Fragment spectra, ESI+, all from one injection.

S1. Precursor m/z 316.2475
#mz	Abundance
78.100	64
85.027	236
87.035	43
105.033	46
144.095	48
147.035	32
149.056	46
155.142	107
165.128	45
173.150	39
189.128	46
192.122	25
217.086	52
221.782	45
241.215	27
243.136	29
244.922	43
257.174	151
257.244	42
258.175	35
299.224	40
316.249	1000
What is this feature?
Ion formula C17H34NO4+; adduct and structure open. It comes off at 270 s.
Annotated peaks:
- 316.249: precursor
- 299.224: C17H31O4+ loss of NH3
- 257.174: C14H25O4+ loss of C3H9N
- 241.215: C15H29O2+ loss of C2H5NO2
- 192.122: C8H18NO4+
- 165.128: C11H17O+
- 155.142: C10H19O+
- 105.033: C7H5O+
- 85.027: C4H5O2+

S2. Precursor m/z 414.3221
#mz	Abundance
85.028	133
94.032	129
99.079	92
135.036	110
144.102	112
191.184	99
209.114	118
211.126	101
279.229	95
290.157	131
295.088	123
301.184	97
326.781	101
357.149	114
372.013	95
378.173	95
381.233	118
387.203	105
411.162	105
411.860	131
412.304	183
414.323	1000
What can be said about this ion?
acylcarnitine; CAR 16:1;O; C23H43NO5; [M+H]+. It comes off at 282 s.
Annotated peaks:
- 414.323: precursor
- 279.229: C18H31O2+
- 144.102: C7H14NO2+
- 99.079: C6H11O+
- 85.028: C4H5O2+

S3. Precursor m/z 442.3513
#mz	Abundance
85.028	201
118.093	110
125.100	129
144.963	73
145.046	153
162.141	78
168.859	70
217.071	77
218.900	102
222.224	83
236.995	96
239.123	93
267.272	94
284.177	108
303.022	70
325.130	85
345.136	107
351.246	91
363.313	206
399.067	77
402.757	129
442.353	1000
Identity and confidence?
[M+H]+ of CAR 18:1;O, C25H47NO5 (rule-based lipid annotation). It comes off at 354 s.
Annotated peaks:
- 442.353: precursor
- 85.028: C4H5O2+

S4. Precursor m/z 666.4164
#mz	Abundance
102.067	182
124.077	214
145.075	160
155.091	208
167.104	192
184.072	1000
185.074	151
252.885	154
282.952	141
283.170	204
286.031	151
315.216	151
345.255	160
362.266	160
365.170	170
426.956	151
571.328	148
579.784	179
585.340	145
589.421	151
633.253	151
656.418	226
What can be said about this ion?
Fragments are those of a phosphatidylcholine. Mass fits PC 28:6, C36H60NO8P, as [M+H]+. It comes off at 398 s.
Annotated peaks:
- 365.170: C16H30O7P+
- 315.216: C17H31O5+
- 283.170: C19H23O2+
- 184.072: C5H15NO4P+

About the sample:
Organism: Homo sapiens
Acquired on: maXis
Study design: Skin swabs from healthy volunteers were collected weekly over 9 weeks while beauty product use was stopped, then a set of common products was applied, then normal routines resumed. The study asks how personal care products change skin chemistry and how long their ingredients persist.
Clinical group: healthy
Method: C18 positive ESI, maXis Q-TOF
Time: week 0.5
Material: skin swab, Armpit
Treatment: personal products before study
Data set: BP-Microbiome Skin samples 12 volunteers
